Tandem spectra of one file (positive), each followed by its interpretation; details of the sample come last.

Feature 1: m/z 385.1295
136.0619, 999 (C5H6N5+ protonated adenine)
134.0271, 861 (C4H8NO2S+ (piece *SCCC(N)C(=O)O))
88.0217, 182 (C3H6NS+)
250.0748, 96 (C9H16NO5S+ (piece *C1OC(CSCCC(N)C(=O)O)C(O)C1O))
Assignment: C14H20N6O5S, seen as [M+H]+. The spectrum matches S-adenosylhomocysteine, Nc1ncnc2c1ncn2C1OC(CSCCC(N)C(=O)O)C(O)C1O (MSI level 2). No standard was run, so an isomer is possible. Belongs to 5-deoxyribonucleosides. It comes off at 0.9 min.

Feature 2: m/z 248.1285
248.1288, 999 (C14H18NO3+ (precursor))
230.1185, 32 (C14H16NO2+)
202.0868, 20 (C12H12NO2+)
230.0824, 9
202.1230, 9 (C13H16NO+)
188.1076, 9 (C12H14NO+)
188.0921, 9
213.0757, 8
198.0756, 8
188.0707, 7 (C11H10NO2+)
83.0495, 7 (C5H7O+)
142.0502, 6 (C6H8NO3+)
111.0443, 6 (C6H7O2+)
230.1005, 6
Assignment: Ion formula C14H18NO3+; adduct and structure open. It comes off at 1.0 min.

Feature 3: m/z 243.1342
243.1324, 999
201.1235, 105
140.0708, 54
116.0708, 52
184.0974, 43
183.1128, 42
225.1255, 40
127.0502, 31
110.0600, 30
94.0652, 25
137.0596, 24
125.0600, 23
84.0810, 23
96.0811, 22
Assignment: Unassigned. It comes off at 1.3 min.

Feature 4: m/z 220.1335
220.1334, 999 (C13H18NO2+ (precursor))
202.1230, 30 (C13H16NO+)
202.0864, 27
174.1278, 25 (C12H16N+)
174.0908, 17 (C11H12NO+)
160.1116, 8 (C11H14N+)
146.0969, 7 (C10H12N+)
192.0991, 7
185.0813, 6
176.1073, 6 (C11H14NO+)
147.1045, 6 (C10H13N+•)
188.1074, 5 (C12H14NO+)
Assignment: Ion formula C13H18NO2+; adduct and structure open. It comes off at 2.0 min.

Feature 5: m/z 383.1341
365.1242, 999 (C18H21O8+)
319.1188, 815 (C17H19O6+)
347.1146, 778
301.1080, 682 (C17H17O5+)
273.1130, 542 (C16H17O4+)
383.1394, 530
347.1523, 502
301.1442, 463
337.1309, 454
329.1024, 424 (C18H17O6+)
231.1016, 387 (C14H15O3+)
203.1070, 375 (C13H15O2+)
213.0919, 373 (C14H13O2+)
229.1223, 372 (C15H17O2+)
Assignment: Likely formula C18H22O9 ([M+H]+, ion C18H23O9+). It comes off at 3.8 min.

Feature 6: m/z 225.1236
182.1178, 999 (C10H16NO2+)
124.0758, 967 (C7H10NO+)
225.1252, 460 (C11H17N2O3+ (precursor))
183.1131, 300 (C9H15N2O2+)
208.0969, 149 (C11H14NO3+)
138.0915, 103 (C8H12NO+)
193.0971, 102 (C10H13N2O2+)
165.0909, 84 (C10H13O2+)
161.0964, 83
179.1063, 82
123.0806, 76 (C8H11O+)
119.0857, 71 (C9H11+)
147.0806, 65 (C10H11O+)
137.0963, 63 (C9H13O+)
Assignment: Likely formula C11H16N2O3 ([M+H]+, ion C11H17N2O3+). It comes off at 3.9 min.
Chance of each structure for C11H16N2O3 [M+H]+: Butalbital, C=CCC1(CC(C)C)C(=O)NC(=O)NC1=O 8%; 6-(2-oxopropyl)-1,3-diazaspiro[4.5]decane-2,4-dione, CC(=O)CC1CCCCC12NC(=O)NC2=O 4%; something else 88%

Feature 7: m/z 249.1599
249.1603, 999 (C14H21N2O2+ (precursor))
231.1500, 448 (C14H19N2O+)
203.1047, 52
203.1561, 50
189.0895, 38
175.1247, 35
161.0960, 35 (C11H13O+)
157.1013, 34 (C12H13+)
231.1141, 31
204.1022, 30 (C12H14NO2+)
145.1013, 30 (C11H13+)
133.1012, 28 (C10H13+)
131.0856, 28 (C10H11+)
105.0700, 28 (C8H9+)
Assignment: Ion formula C14H21N2O2+; adduct and structure open. It comes off at 4.2 min.

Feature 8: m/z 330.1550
295.1181, 999 (C15H19O6+)
313.1279, 679 (C15H21O7+)
249.1127, 471 (C14H17O4+)
267.1230, 444 (C14H19O5+)
277.1075, 443 (C15H17O5+)
231.1020, 283 (C14H15O3+)
221.1174, 177 (C13H17O3+)
203.1069, 174 (C13H15O2+)
189.0910, 170 (C12H13O2+)
235.0966, 159 (C13H15O4+)
295.1538, 147
205.1225, 138 (C13H17O2+)
259.0970, 133 (C15H15O4+)
207.1019, 130 (C12H15O3+)
Assignment: Ion formula C15H24NO7+; adduct and structure open. It comes off at 4.2 min.

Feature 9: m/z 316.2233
157.1338, 999 (C8H17N2O+)
86.0966, 955 (C5H12N+)
185.1287, 360 (C9H17N2O2+)
316.2274, 137
132.1020, 86 (C6H14NO2+)
245.1864, 55 (C12H25N2O3+)
281.1022, 55
281.1383, 49
Assignment: Likely formula C15H29N3O4 ([M+H]+, ion C15H30N3O4+). It comes off at 4.4 min.
Chance of each structure for C15H29N3O4 [M+H]+: Ala-Ile-Ile, CCC(C)C(NC(=O)C(NC(=O)C(C)N)C(C)CC)C(=O)O 8%; Ala-Ile-Leu, CCC(C)C(NC(=O)C(C)N)C(=O)NC(CC(C)C)C(=O)O 6%; Ala-Leu-Ile, CCC(C)C(NC(=O)C(CC(C)C)NC(=O)C(C)N)C(=O)O 5%; Ala-Leu-Leu, CC(C)CC(NC(=O)C(CC(C)C)NC(=O)C(C)N)C(=O)O 3%; something else 78%

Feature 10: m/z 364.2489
364.2492, 999 (C21H34NO4+ (precursor))
141.0912, 121 (C8H13O2+)
206.1543, 106 (C13H20NO+)
100.0759, 74 (C5H10NO+)
97.0650, 56 (C6H9O+)
346.1668, 43
190.1228, 41 (C12H16NO+)
346.1308, 39
171.1170, 37 (C13H15+)
105.0700, 31 (C8H9+)
99.0442, 29 (C5H7O2+)
346.2392, 26 (C21H32NO3+)
346.2025, 25
332.1580, 23
Assignment: Ion formula C21H34NO4+; adduct and structure open. It comes off at 4.5 min.

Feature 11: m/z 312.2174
212.1285, 999 (C11H18NO3+)
312.2211, 376
294.2067, 368 (C17H28NO3+)
294.1362, 88
295.1196, 86
244.1545, 71 (C12H22NO4+)
152.1073, 55 (C9H14NO+)
277.1086, 53
262.1077, 48
Assignment: Ion formula C17H30NO4+; adduct and structure open. It comes off at 4.7 min.

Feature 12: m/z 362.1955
362.1961, 999 (C14H33ClNO7+ (precursor))
89.0599, 729 (C4H9O2+)
107.0260, 692 (C4H8ClO+)
151.0523, 530 (C6H12ClO2+)
133.0861, 473 (C6H13O3+)
345.1686, 461 (C14H30ClO7+)
195.0788, 231 (C8H16ClO3+)
177.1126, 121 (C8H17O4+)
327.1439, 110
344.1521, 86
309.1340, 79
206.1177, 72
344.2234, 70
281.1385, 65
Assignment: Likely formula C14H29ClO7 ([M+NH4]+, ion C14H33ClNO7+). It comes off at 4.8 min.
Chance of each structure for C14H29ClO7 [M+NH4]+: OCCOCCOCCOCCOCCOCCOCCCl 43%; something else 57%

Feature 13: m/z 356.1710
117.0548, 999 (C5H9O3+)
208.1196, 426
321.1322, 275
101.0599, 233 (C5H9O2+)
339.1430, 217
275.1273, 160 (C16H19O4+)
303.1219, 133
293.1375, 117
250.1304, 82
303.1580, 81
161.0810, 72 (C7H13O4+)
229.1224, 68 (C15H17O2+)
257.1168, 66 (C16H17O3+)
321.1693, 65
Assignment: Likely formula C17H22O7 ([M+NH4]+, ion C17H26NO7+). It comes off at 4.8 min.

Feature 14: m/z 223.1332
223.1327, 999 (C13H19O3+ (precursor))
163.1120, 586 (C11H15O+)
205.1224, 529 (C13H17O2+)
95.0493, 421 (C6H7O+)
109.0650, 334 (C7H9O+)
177.1275, 274 (C12H17O+)
135.1170, 203 (C10H15+)
159.1171, 179
177.0911, 167
97.0649, 164 (C6H9O+)
121.1014, 164 (C9H13+)
145.1014, 150 (C11H13+)
123.0806, 145 (C8H11O+)
187.1120, 144 (C13H15O+)
Assignment: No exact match. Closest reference: 2-(6-hydroxy-6-methyloctyl)-2H-furan-5-one, CCC(C)(O)CCCCCC1C=CC(=O)O1 ([M+H-H2O]+ 209.1536), shifted by +13.9793 (+O -H2). That gives C13H19O3+. Treat the relationship as a lead only. It comes off at 4.8 min.

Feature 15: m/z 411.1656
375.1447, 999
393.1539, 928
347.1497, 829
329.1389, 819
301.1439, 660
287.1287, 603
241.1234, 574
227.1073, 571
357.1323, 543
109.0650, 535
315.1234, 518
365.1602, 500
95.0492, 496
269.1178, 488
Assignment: Unknown. It comes off at 5.1 min.

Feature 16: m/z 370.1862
335.1497, 999 (C18H23O6+)
353.1605, 646 (C18H25O7+)
317.1390, 635 (C18H21O5+)
289.1437, 578 (C17H21O4+)
117.0548, 418 (C5H9O3+)
307.1546, 399 (C17H23O5+)
335.1125, 372
101.0599, 341 (C5H9O2+)
271.1335, 320 (C17H19O3+)
353.1228, 273
243.1385, 253 (C16H19O2+)
307.1183, 215 (C16H19O6+)
229.1228, 199 (C15H17O2+)
299.1281, 198 (C18H19O4+)
Assignment: Likely formula C18H24O7 ([M+NH4]+, ion C18H28NO7+). It comes off at 5.2 min.

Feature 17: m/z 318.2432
318.2427, 999 (C20H32NO2+ (precursor))
289.2167, 109 (C19H29O2+)
229.1956, 58 (C17H25+)
221.1540, 40 (C14H21O2+)
173.1327, 30 (C13H17+)
255.1232, 28
113.0962, 26 (C7H13O+)
161.1328, 23 (C12H17+)
283.1175, 21
246.1861, 21 (C16H24NO+)
300.1613, 20
95.0857, 20 (C7H11+)
300.1248, 19
219.1382, 18 (C14H19O2+)
Assignment: Likely formula C20H31NO2 ([M+H]+, ion C20H32NO2+). It comes off at 5.5 min.

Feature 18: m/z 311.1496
293.1393, 999 (C16H21O5+)
247.1334, 817 (C15H19O3+)
275.1284, 718 (C16H19O4+)
233.1176, 606 (C14H17O3+)
205.1230, 479 (C13H17O2+)
219.1383, 448 (C14H19O2+)
229.1231, 443 (C15H17O2+)
187.1122, 411 (C13H15O+)
265.1421, 407
159.1171, 376
311.1466, 360 (C16H23O6+ (precursor))
119.0858, 358 (C9H11+)
191.1069, 353 (C12H15O2+)
109.0651, 346
Assignment: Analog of Artemisitene (C=C1C(=O)OC2OC3(C)CCC4C(C)CCC1C24OO3); mass difference +30.0106, +CH2O. Ion C16H23O6+, neutral C16H22O6. The scaffold is a hypothesis. It comes off at 5.8 min.

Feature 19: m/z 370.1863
335.1495, 999 (C18H23O6+)
353.1599, 692 (C18H25O7+)
289.1439, 559 (C17H21O4+)
317.1389, 498 (C18H21O5+)
307.1545, 497 (C17H23O5+)
271.1334, 254 (C17H19O3+)
275.1282, 244 (C16H19O4+)
335.1853, 211
243.1387, 197 (C16H19O2+)
261.1490, 195 (C16H21O3+)
293.1391, 190 (C16H21O5+)
317.1753, 187
229.1229, 168 (C15H17O2+)
247.1333, 156 (C15H19O3+)
Assignment: Likely formula C18H24O7 ([M+NH4]+, ion C18H28NO7+). It comes off at 5.9 min.

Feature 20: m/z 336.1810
336.1813, 999 (C18H26NO5+ (precursor))
318.1709, 870 (C18H24NO4+)
190.0864, 167 (C11H12NO2+)
300.1602, 142 (C18H22NO3+)
107.0857, 117 (C8H11+)
135.1170, 116 (C10H15+)
163.1119, 110 (C11H15O+)
319.1548, 94 (C18H23O5+)
301.2160, 90
301.1442, 72 (C18H21O4+)
255.2109, 65
272.1666, 62
318.1387, 60
290.1437, 50
Assignment: Ion formula C18H26NO5+; adduct and structure open. It comes off at 5.9 min.

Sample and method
Source given for the study: environmental samples
Mass spectrometer: Q Exactive
Sample: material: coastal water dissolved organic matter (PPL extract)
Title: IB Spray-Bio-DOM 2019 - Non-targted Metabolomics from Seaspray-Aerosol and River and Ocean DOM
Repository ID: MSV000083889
